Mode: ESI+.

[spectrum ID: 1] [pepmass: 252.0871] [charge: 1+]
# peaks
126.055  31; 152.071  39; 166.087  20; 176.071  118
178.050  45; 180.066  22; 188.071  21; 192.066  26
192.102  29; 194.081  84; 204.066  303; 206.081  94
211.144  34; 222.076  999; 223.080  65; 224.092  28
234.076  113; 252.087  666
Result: Ion formula C12H14NO5+; adduct and structure open. Observed at 1.1 min.
Peaks:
- 252.087 C12H14NO5+ precursor
- 234.076 C12H12NO4+ (H2O lost)
- 222.076 C11H12NO4+ (CH2O lost)
- 206.081 C11H12NO3+ (CH2O2 lost)
- 204.066 C11H10NO3+ (CH4O2 lost)
- 194.081 C10H12NO3+ (C2H2O2 lost)
- 178.050 C9H8NO3+ (C3H6O2 lost)
- 176.071 C10H10NO2+ (C2H4O3 lost)

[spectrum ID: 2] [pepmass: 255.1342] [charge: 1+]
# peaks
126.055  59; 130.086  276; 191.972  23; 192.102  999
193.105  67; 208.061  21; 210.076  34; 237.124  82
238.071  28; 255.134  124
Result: Ion formula C12H19N2O4+; adduct and structure open. Class: Carboxylic acids and derivatives. Observed at 1.1 min.
Peaks:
- 255.134 C12H19N2O4+ precursor
- 237.124 C12H17N2O3+ (H2O lost)
- 192.102 C11H14NO2+ (CH5NO2 lost)
- 130.086 C6H12NO2+

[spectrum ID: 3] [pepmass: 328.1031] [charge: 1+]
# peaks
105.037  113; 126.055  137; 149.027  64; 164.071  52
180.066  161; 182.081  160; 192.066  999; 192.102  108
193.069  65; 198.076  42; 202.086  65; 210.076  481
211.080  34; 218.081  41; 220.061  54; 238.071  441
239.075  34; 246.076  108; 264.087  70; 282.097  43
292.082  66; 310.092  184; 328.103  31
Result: C14H18NO8+; most likely C14H17NO8 as [M+H]+. No structure assigned. Observed at 1.1 min.
Peaks:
- 328.103 C14H18NO8+ precursor
- 310.092 C14H16NO7+ (H2O lost)
- 292.082 C14H14NO6+ (2 H2O lost)
- 282.097 C13H16NO6+ (CH2O2 lost)
- 264.087 C13H14NO5+ (CH2O2 + H2O lost)
- 246.076 C13H12NO4+ (CH6O4 lost)
- 238.071 C11H12NO5+ (C3H6O3 lost)
- 220.061 C11H10NO4+
- 218.081 C12H12NO3+
- 210.076 C10H12NO4+
- 202.086 C12H12NO2+
- 198.076 C9H12NO4+
- 192.102 C11H14NO2+
- 192.066 C10H10NO3+
- 182.081 C9H12NO3+
- 180.066 C9H10NO3+
- 164.071 C9H10NO2+

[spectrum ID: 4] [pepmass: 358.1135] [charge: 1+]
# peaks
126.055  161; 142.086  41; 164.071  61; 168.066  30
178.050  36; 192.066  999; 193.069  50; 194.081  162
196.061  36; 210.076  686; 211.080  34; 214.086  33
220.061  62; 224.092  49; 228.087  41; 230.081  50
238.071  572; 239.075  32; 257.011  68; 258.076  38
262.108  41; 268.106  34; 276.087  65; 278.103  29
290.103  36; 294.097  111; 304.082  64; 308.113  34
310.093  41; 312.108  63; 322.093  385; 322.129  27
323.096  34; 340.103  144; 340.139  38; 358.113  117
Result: C15H20NO9+; most likely C15H19NO9 as [M+H]+. No structure assigned. Observed at 1.1 min.
Peaks:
- 358.113 C15H20NO9+ precursor
- 340.103 C15H18NO8+ (H2O lost)
- 322.093 C15H16NO7+ (2 H2O lost)
- 312.108 C14H18NO7+ (CH2O2 lost)
- 310.093 C14H16NO7+ (CH4O2 lost)
- 304.082 C15H14NO6+ (3 H2O lost)
- 294.097 C14H16NO6+ (CH2O2 + H2O lost)
- 276.087 C14H14NO5+ (CH6O4 lost)
- 262.108 C14H16NO4+ (CH4O5 lost)
- 238.071 C11H12NO5+
- 230.081 C13H12NO3+
- 228.087 C10H14NO5+
- 224.092 C11H14NO4+
- 220.061 C11H10NO4+
- 210.076 C10H12NO4+
- 194.081 C10H12NO3+
- 192.066 C10H10NO3+
- 164.071 C9H10NO2+
- 142.086 C7H12NO2+

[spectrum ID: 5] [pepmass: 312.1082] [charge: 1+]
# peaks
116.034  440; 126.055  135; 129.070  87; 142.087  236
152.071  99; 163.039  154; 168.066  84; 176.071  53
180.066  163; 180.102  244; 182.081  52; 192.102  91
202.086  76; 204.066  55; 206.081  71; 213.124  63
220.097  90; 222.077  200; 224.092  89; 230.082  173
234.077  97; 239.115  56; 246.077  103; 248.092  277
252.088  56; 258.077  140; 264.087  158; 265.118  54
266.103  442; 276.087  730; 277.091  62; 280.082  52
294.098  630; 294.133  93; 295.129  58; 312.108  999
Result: Ion formula C14H18NO7+; adduct and structure open. Observed at 1.0 min.
Peaks:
- 312.108 C14H18NO7+ precursor
- 294.098 C14H16NO6+ (H2O lost)
- 280.082 C13H14NO6+ (CH4O lost)
- 276.087 C14H14NO5+ (2 H2O lost)
- 266.103 C13H16NO5+ (CH2O2 lost)
- 264.087 C13H14NO5+ (CH4O2 lost)
- 258.077 C14H12NO4+ (3 H2O lost)
- 252.088 C12H14NO5+ (C2H4O2 lost)
- 248.092 C13H14NO4+ (CH2O2 + H2O lost)
- 246.077 C13H12NO4+ (CH6O3 lost)
- 234.077 C12H12NO4+ (C2H6O3 lost)
- 230.082 C13H12NO3+ (CH6O4 lost)
- 224.092 C11H14NO4+ (C3H4O3 lost)
- 222.077 C11H12NO4+ (C3H6O3 lost)
- 220.097 C12H14NO3+ (C2H4O4 lost)
- 206.081 C11H12NO3+
- 204.066 C11H10NO3+
- 202.086 C12H12NO2+
- 192.102 C11H14NO2+
- 182.081 C9H12NO3+
- 180.102 C10H14NO2+
- 180.066 C9H10NO3+
- 176.071 C10H10NO2+
- 168.066 C8H10NO3+
- 163.039 C9H7O3+
- 152.071 C8H10NO2+
- 142.087 C7H12NO2+
- 129.070 C10H9+
- 116.034 C4H6NO3+

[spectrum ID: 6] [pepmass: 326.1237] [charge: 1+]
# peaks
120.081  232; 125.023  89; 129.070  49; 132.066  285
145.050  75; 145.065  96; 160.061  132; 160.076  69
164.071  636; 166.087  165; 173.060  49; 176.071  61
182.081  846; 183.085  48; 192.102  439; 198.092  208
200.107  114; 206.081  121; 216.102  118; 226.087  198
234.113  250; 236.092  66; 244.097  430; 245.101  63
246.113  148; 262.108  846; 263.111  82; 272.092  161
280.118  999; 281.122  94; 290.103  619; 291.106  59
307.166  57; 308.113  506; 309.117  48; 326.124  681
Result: Ion formula C15H20NO7+; adduct and structure open. Class: Carboxylic acids and derivatives. Observed at 1.1 min.
Peaks:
- 326.124 C15H20NO7+ precursor
- 308.113 C15H18NO6+ (H2O lost)
- 290.103 C15H16NO5+ (2 H2O lost)
- 280.118 C14H18NO5+ (CH2O2 lost)
- 272.092 C15H14NO4+ (3 H2O lost)
- 262.108 C14H16NO4+ (CH2O2 + H2O lost)
- 246.113 C14H16NO3+ (CH4O4 lost)
- 244.097 C14H14NO3+ (CH6O4 lost)
- 236.092 C12H14NO4+ (C3H6O3 lost)
- 234.113 C13H16NO3+ (C2H4O4 lost)
- 226.087 C14H12NO2+
- 216.102 C13H14NO2+
- 206.081 C11H12NO3+
- 200.107 C13H14NO+
- 198.092 C13H12NO+
- 192.102 C11H14NO2+
- 182.081 C9H12NO3+
- 176.071 C10H10NO2+
- 173.060 C11H9O2+
- 166.087 C9H12NO2+
- 164.071 C9H10NO2+
- 160.076 C10H10NO+
- 160.061 C6H10NO4+
- 145.065 C10H9O+
- 145.050 C6H9O4+
- 132.066 C5H10NO3+
- 129.070 C10H9+
- 125.023 C6H5O3+
- 120.081 C8H10N+

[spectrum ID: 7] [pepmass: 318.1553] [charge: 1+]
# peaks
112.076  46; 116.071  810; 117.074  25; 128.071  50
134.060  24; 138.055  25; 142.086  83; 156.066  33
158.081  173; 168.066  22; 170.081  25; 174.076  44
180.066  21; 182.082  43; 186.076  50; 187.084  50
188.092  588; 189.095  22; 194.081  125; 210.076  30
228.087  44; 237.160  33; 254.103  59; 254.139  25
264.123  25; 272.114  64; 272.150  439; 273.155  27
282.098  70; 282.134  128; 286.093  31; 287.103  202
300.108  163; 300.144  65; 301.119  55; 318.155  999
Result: Ion formula C14H24NO7+; adduct and structure open. Class: Carboxylic acids and derivatives. Observed at 1.0 min.
Peaks:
- 318.155 C14H24NO7+ precursor
- 300.144 C14H22NO6+ (H2O lost)
- 282.134 C14H20NO5+ (2 H2O lost)
- 272.150 C13H22NO5+ (CH2O2 lost)
- 272.114 C12H18NO6+ (C2H6O lost)
- 254.103 C12H16NO5+ (C2H8O2 lost)
- 228.087 C10H14NO5+ (C4H10O2 lost)
- 188.092 C8H14NO4+
- 186.076 C8H12NO4+
- 182.082 C9H12NO3+
- 174.076 C7H12NO4+
- 158.081 C7H12NO3+
- 156.066 C7H10NO3+
- 142.086 C7H12NO2+
- 128.071 C6H10NO2+
- 116.071 C5H10NO2+
- 112.076 C6H10NO+

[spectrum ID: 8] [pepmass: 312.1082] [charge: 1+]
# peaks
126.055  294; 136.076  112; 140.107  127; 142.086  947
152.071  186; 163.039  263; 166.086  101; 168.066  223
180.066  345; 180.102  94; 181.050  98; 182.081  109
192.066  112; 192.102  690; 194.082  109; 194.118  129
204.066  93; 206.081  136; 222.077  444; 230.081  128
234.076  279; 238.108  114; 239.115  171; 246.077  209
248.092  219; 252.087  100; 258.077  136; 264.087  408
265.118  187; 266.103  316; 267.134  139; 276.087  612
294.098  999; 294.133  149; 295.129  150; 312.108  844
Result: Ion formula C14H18NO7+; adduct and structure open. Observed at 1.1 min.
Peaks:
- 312.108 C14H18NO7+ precursor
- 294.098 C14H16NO6+ (H2O lost)
- 276.087 C14H14NO5+ (2 H2O lost)
- 266.103 C13H16NO5+ (CH2O2 lost)
- 264.087 C13H14NO5+ (CH4O2 lost)
- 258.077 C14H12NO4+ (3 H2O lost)
- 252.087 C12H14NO5+ (C2H4O2 lost)
- 248.092 C13H14NO4+ (CH2O2 + H2O lost)
- 246.077 C13H12NO4+ (CH6O3 lost)
- 239.115 C12H17NO4+•
- 238.108 C12H16NO4+ (C2H2O3 lost)
- 234.076 C12H12NO4+ (C2H6O3 lost)
- 230.081 C13H12NO3+ (CH6O4 lost)
- 222.077 C11H12NO4+ (C3H6O3 lost)
- 206.081 C11H12NO3+
- 204.066 C11H10NO3+
- 194.118 C11H16NO2+
- 194.082 C10H12NO3+
- 192.102 C11H14NO2+
- 192.066 C10H10NO3+
- 182.081 C9H12NO3+
- 181.050 C9H9O4+
- 180.102 C10H14NO2+
- 180.066 C9H10NO3+
- 168.066 C8H10NO3+
- 166.086 C9H12NO2+
- 163.039 C9H7O3+
- 152.071 C8H10NO2+
- 142.086 C7H12NO2+
- 140.107 C8H14NO+
- 136.076 C8H10NO+

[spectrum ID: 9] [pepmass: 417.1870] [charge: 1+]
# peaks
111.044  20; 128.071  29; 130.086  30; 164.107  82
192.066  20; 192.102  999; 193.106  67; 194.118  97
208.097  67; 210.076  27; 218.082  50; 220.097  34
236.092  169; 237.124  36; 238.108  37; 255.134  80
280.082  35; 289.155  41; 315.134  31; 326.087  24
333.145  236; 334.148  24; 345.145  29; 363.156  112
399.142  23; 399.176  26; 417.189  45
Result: C18H29N2O9+; most likely C18H28N2O9 as [M+H]+. No structure assigned. Observed at 1.0 min.
Peaks:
- 417.189 C18H29N2O9+ precursor
- 363.156 C18H23N2O6+ (3 H2O lost)
- 333.145 C17H21N2O5+ (CH8O4 lost)
- 289.155 C16H21N2O3+
- 255.134 C12H19N2O4+
- 236.092 C12H14NO4+
- 218.082 C12H12NO3+
- 208.097 C11H14NO3+
- 194.118 C11H16NO2+
- 192.102 C11H14NO2+
- 164.107 C10H14NO+

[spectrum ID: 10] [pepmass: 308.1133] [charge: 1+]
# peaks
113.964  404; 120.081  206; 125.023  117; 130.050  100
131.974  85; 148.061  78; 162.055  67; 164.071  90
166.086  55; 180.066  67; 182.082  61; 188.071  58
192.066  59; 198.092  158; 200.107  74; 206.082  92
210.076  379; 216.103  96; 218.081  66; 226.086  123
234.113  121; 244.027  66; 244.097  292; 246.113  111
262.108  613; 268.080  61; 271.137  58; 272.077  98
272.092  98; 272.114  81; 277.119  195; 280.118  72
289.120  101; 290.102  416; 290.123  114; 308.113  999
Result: Ion formula C15H18NO6+; adduct and structure open. Observed at 1.1 min.
Peaks:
- 308.113 C15H18NO6+ precursor
- 290.102 C15H16NO5+ (H2O lost)
- 280.118 C14H18NO5+ (CO lost)
- 272.092 C15H14NO4+ (2 H2O lost)
- 262.108 C14H16NO4+ (CH2O2 lost)
- 246.113 C14H16NO3+ (CH2O3 lost)
- 244.097 C14H14NO3+ (CH2O2 + H2O lost)
- 234.113 C13H16NO3+ (C2H2O3 lost)
- 226.086 C14H12NO2+ (CH6O4 lost)
- 218.081 C12H12NO3+ (C3H6O3 lost)
- 216.103 C13H14NO2+ (C2H4O4 lost)
- 210.076 C10H12NO4+ (C5H6O2 lost)
- 206.082 C11H12NO3+
- 200.107 C13H14NO+
- 198.092 C13H12NO+
- 192.066 C10H10NO3+
- 188.071 C11H10NO2+
- 182.082 C9H12NO3+
- 180.066 C9H10NO3+
- 166.086 C9H12NO2+
- 164.071 C9H10NO2+
- 162.055 C9H8NO2+
- 148.061 C5H10NO4+
- 130.050 C5H8NO3+
- 125.023 C6H5O3+
- 120.081 C8H10N+

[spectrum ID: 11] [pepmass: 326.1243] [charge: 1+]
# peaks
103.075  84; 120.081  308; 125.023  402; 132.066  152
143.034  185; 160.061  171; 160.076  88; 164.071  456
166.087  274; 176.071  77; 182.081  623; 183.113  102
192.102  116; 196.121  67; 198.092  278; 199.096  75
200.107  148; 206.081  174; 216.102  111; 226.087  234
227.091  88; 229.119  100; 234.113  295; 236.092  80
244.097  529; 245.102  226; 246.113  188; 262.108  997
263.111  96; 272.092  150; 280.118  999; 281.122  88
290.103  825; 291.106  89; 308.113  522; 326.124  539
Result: Ion formula C15H20NO7+; adduct and structure open. Class: Carboxylic acids and derivatives. Observed at 1.0 min.
Peaks:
- 326.124 C15H20NO7+ precursor
- 308.113 C15H18NO6+ (H2O lost)
- 290.103 C15H16NO5+ (2 H2O lost)
- 280.118 C14H18NO5+ (CH2O2 lost)
- 272.092 C15H14NO4+ (3 H2O lost)
- 262.108 C14H16NO4+ (CH2O2 + H2O lost)
- 246.113 C14H16NO3+ (CH4O4 lost)
- 244.097 C14H14NO3+ (CH6O4 lost)
- 236.092 C12H14NO4+ (C3H6O3 lost)
- 234.113 C13H16NO3+ (C2H4O4 lost)
- 226.087 C14H12NO2+
- 216.102 C13H14NO2+
- 206.081 C11H12NO3+
- 200.107 C13H14NO+
- 198.092 C13H12NO+
- 192.102 C11H14NO2+
- 182.081 C9H12NO3+
- 176.071 C10H10NO2+
- 166.087 C9H12NO2+
- 164.071 C9H10NO2+
- 160.076 C10H10NO+
- 160.061 C6H10NO4+
- 143.034 C6H7O4+
- 132.066 C5H10NO3+
- 125.023 C6H5O3+
- 120.081 C8H10N+
- 103.075 C5H11O2+

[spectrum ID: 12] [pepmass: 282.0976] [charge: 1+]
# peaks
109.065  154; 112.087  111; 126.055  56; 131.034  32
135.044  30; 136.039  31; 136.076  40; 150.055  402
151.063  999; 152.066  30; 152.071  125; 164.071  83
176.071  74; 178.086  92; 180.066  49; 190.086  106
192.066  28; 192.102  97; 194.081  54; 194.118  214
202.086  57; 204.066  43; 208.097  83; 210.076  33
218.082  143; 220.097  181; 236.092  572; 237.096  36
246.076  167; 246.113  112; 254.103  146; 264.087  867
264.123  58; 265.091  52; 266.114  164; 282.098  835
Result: Ion formula C13H16NO6+; adduct and structure open. Observed at 1.1 min.
Peaks:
- 282.098 C13H16NO6+ precursor
- 264.087 C13H14NO5+ (H2O lost)
- 254.103 C12H16NO5+ (CO lost)
- 246.076 C13H12NO4+ (2 H2O lost)
- 236.092 C12H14NO4+ (CH2O2 lost)
- 220.097 C12H14NO3+ (CH2O3 lost)
- 218.082 C12H12NO3+ (CH2O2 + H2O lost)
- 208.097 C11H14NO3+ (C2H2O3 lost)
- 204.066 C11H10NO3+ (C2H6O3 lost)
- 202.086 C12H12NO2+ (CH4O4 lost)
- 194.118 C11H16NO2+ (C2O4 lost)
- 194.081 C10H12NO3+ (C3H4O3 lost)
- 192.102 C11H14NO2+ (C2H2O4 lost)
- 190.086 C11H12NO2+ (C2H4O4 lost)
- 180.066 C9H10NO3+
- 178.086 C10H12NO2+
- 176.071 C10H10NO2+
- 164.071 C9H10NO2+
- 152.071 C8H10NO2+
- 151.063 C8H9NO2+•
- 150.055 C8H8NO2+
- 109.065 C7H9O+

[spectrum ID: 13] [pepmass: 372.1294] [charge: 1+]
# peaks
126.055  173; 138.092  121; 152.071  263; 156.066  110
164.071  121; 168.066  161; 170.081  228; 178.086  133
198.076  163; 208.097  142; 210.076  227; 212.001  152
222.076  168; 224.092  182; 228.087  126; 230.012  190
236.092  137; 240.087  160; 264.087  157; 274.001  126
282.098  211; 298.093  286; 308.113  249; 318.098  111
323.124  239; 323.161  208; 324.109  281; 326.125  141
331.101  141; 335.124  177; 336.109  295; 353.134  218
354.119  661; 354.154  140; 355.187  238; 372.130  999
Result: Ion formula C16H22NO9+; adduct and structure open. Observed at 1.0 min.
Peaks:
- 372.130 C16H22NO9+ precursor
- 354.119 C16H20NO8+ (H2O lost)
- 336.109 C16H18NO7+ (2 H2O lost)
- 326.125 C15H20NO7+ (CH2O2 lost)
- 324.109 C15H18NO7+ (CH4O2 lost)
- 318.098 C16H16NO6+ (3 H2O lost)
- 308.113 C15H18NO6+ (CH2O2 + H2O lost)
- 298.093 C13H16NO7+ (C3H6O2 lost)
- 282.098 C13H16NO6+ (C3H6O3 lost)
- 264.087 C13H14NO5+
- 240.087 C11H14NO5+
- 236.092 C12H14NO4+
- 228.087 C10H14NO5+
- 224.092 C11H14NO4+
- 222.076 C11H12NO4+
- 210.076 C10H12NO4+
- 208.097 C11H14NO3+
- 198.076 C9H12NO4+
- 178.086 C10H12NO2+
- 170.081 C8H12NO3+
- 168.066 C8H10NO3+
- 164.071 C9H10NO2+
- 156.066 C7H10NO3+
- 152.071 C8H10NO2+
- 138.092 C8H12NO+

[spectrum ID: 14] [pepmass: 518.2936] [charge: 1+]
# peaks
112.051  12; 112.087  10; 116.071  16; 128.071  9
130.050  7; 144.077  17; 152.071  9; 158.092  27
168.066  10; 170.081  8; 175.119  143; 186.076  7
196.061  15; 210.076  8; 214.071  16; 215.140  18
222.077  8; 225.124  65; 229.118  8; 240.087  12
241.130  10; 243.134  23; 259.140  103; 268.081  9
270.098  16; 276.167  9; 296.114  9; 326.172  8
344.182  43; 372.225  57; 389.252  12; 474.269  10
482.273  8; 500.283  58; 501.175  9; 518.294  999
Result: C21H40N7O8+; most likely C21H39N7O8 as [M+H]+. No structure assigned. Observed at 1.0 min.
Peaks:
- 518.294 C21H40N7O8+ precursor
- 500.283 C21H38N7O7+ (H2O lost)
- 482.273 C21H36N7O6+ (2 H2O lost)
- 389.252 C16H33N6O5+
- 372.225 C16H30N5O5+
- 344.182 C15H26N3O6+
- 326.172 C15H24N3O5+
- 296.114 C14H18NO6+
- 276.167 C10H22N5O4+
- 268.081 C12H14NO6+
- 259.140 C10H19N4O4+
- 243.134 C11H19N2O4+
- 241.130 C10H17N4O3+
- 229.118 C10H17N2O4+
- 225.124 C11H17N2O3+
- 215.140 C10H19N2O3+
- 214.071 C9H12NO5+
- 210.076 C10H12NO4+
- 196.061 C9H10NO4+
- 186.076 C8H12NO4+
- 175.119 C6H15N4O2+
- 170.081 C8H12NO3+
- 168.066 C8H10NO3+
- 158.092 C6H12N3O2+
- 152.071 C8H10NO2+
- 144.077 C5H10N3O2+
- 130.050 C5H8NO3+
- 128.071 C6H10NO2+
- 116.071 C5H10NO2+
- 112.087 C5H10N3+
- 112.051 C4H6N3O+

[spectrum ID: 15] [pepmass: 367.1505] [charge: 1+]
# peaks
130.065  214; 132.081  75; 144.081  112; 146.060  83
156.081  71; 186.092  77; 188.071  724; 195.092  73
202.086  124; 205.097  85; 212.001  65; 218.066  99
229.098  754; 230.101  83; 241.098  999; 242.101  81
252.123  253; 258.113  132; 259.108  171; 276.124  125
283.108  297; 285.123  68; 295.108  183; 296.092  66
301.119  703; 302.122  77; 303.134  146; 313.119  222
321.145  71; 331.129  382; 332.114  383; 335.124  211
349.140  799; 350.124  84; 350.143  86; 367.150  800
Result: Ion formula C17H23N2O7+; adduct and structure open. Observed at 1.0 min.
Peaks:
- 367.150 C17H23N2O7+ precursor
- 350.124 C17H20NO7+ (NH3 lost)
- 349.140 C17H21N2O6+ (H2O lost)
- 335.124 C16H19N2O6+ (CH4O lost)
- 332.114 C17H18NO6+ (H2O + NH3 lost)
- 331.129 C17H19N2O5+ (2 H2O lost)
- 321.145 C16H21N2O5+ (CH2O2 lost)
- 313.119 C17H17N2O4+ (3 H2O lost)
- 303.134 C16H19N2O4+ (CH2O2 + H2O lost)
- 301.119 C16H17N2O4+ (CH6O3 lost)
- 296.092 C17H14NO4+ (H9NO3 lost)
- 295.108 C17H15N2O3+ (H8O4 lost)
- 285.123 C16H17N2O3+ (CH6O4 lost)
- 283.108 C16H15N2O3+ (CH8O4 lost)
- 276.124 C15H18NO4+ (C2H5NO3 lost)
- 259.108 C14H15N2O3+
- 258.113 C15H16NO3+
- 252.123 C13H18NO4+
- 241.098 C14H13N2O2+
- 229.098 C13H13N2O2+
- 218.066 C8H12NO6+
- 205.097 C11H13N2O2+
- 202.086 C12H12NO2+
- 195.092 C13H11N2+
- 188.071 C11H10NO2+
- 186.092 C12H12NO+
- 156.081 C11H10N+
- 146.060 C9H8NO+
- 144.081 C10H10N+
- 132.081 C9H10N+
- 130.065 C9H8N+

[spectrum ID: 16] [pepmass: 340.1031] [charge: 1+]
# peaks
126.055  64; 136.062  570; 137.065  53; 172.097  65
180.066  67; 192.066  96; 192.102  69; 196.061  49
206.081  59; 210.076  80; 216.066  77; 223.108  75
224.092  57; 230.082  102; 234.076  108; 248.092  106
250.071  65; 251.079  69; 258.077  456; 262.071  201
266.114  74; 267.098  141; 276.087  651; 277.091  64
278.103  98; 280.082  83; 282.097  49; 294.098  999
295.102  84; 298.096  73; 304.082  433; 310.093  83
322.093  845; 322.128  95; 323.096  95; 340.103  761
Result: C15H18NO8+; most likely C15H17NO8 as [M+H]+. No structure assigned. Observed at 1.1 min.
Peaks:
- 340.103 C15H18NO8+ precursor
- 322.093 C15H16NO7+ (H2O lost)
- 310.093 C14H16NO7+ (CH2O lost)
- 304.082 C15H14NO6+ (2 H2O lost)
- 294.098 C14H16NO6+ (CH2O2 lost)
- 282.097 C13H16NO6+ (C2H2O2 lost)
- 280.082 C13H14NO6+ (C2H4O2 lost)
- 278.103 C14H16NO5+ (CH2O3 lost)
- 276.087 C14H14NO5+ (CH2O2 + H2O lost)
- 262.071 C13H12NO5+ (C2H6O3 lost)
- 258.077 C14H12NO4+ (CH6O4 lost)
- 250.071 C12H12NO5+ (C3H6O3 lost)
- 248.092 C13H14NO4+ (C2H4O4 lost)
- 234.076 C12H12NO4+
- 230.082 C13H12NO3+
- 224.092 C11H14NO4+
- 216.066 C12H10NO3+
- 210.076 C10H12NO4+
- 206.081 C11H12NO3+
- 196.061 C9H10NO4+
- 192.102 C11H14NO2+
- 192.066 C10H10NO3+
- 180.066 C9H10NO3+
- 172.097 C8H14NO3+

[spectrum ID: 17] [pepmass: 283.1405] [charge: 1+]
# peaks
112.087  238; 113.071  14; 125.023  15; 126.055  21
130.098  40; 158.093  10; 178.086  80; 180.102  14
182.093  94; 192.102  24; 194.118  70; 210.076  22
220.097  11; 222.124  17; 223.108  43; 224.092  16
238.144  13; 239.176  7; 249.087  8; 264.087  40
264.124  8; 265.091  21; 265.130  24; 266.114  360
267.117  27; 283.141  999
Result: C12H19N4O4+; most likely C12H18N4O4 as [M+H]+. No structure assigned. Class: Carboxylic acids and derivatives. Observed at 1.0 min.
Peaks:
- 283.141 C12H19N4O4+ precursor
- 266.114 C12H16N3O4+ (NH3 lost)
- 265.130 C12H17N4O3+ (H2O lost)
- 224.092 C11H14NO4+ (CH5N3 lost)
- 223.108 C11H15N2O3+ (CH4N2O lost)
- 222.124 C11H16N3O2+ (CH3NO2 lost)
- 210.076 C10H12NO4+ (C2H7N3 lost)
- 194.118 C11H16NO2+ (CH3N3O2 lost)
- 192.102 C11H14NO2+ (CH5N3O2 lost)
- 182.093 C8H12N3O2+
- 178.086 C10H12NO2+
- 130.098 C5H12N3O+
- 125.023 C6H5O3+
- 112.087 C5H10N3+

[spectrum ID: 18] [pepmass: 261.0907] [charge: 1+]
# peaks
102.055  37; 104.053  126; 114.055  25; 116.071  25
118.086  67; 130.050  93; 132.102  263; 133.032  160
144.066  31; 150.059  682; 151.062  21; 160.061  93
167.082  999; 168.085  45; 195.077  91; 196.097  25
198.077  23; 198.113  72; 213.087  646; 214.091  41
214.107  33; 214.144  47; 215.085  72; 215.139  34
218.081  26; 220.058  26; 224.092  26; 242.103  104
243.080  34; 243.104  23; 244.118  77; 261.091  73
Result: Ion formula C10H17N2O4S+; adduct and structure open. Class: Carboxylic acids and derivatives. Observed at 1.1 min.
Peaks:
- 261.091 C10H17N2O4S+ precursor
- 215.085 C9H15N2O2S+ (CH2O2 lost)
- 213.087 C9H13N2O4+ (CH4S lost)
- 198.113 C10H16NO3+ (HNOS lost)
- 195.077 C9H11N2O3+ (CH6OS lost)
- 167.082 C8H11N2O2+ (C2H6O2S lost)
- 160.061 C6H10NO4+
- 150.059 C5H12NO2S+
- 133.032 C5H9O2S+
- 132.102 C6H14NO2+
- 130.050 C5H8NO3+
- 118.086 C5H12NO2+
- 104.053 C4H10NS+

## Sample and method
Sample origin: Herbiconiux sp. YR403
Instrument: Q Exactive
Method: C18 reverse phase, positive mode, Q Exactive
Material: culture supernatant
Medium: R2A
Extract: methanol-water (1:1)
Strain: Herbiconiux sp. YR403
Dataset: Populus trees 153 microbial isolates
Keywords: Populus tree, Plant-microbiome
